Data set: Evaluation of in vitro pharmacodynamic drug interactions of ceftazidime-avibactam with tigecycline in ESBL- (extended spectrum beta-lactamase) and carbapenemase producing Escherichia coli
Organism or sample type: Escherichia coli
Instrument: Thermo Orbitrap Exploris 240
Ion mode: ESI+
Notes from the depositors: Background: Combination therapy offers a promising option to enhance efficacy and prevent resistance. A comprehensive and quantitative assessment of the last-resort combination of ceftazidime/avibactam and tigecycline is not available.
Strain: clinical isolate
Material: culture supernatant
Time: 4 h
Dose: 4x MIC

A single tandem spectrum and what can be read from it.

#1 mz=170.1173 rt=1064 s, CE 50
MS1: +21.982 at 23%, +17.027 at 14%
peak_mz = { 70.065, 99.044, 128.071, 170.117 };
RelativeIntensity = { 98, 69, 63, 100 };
ion = ["C4H8N+", "C5H7O2+", "C6H10NO2+", "precursor"]

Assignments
1 (170.1173): Ion formula C9H16NO2+; adduct and structure open.
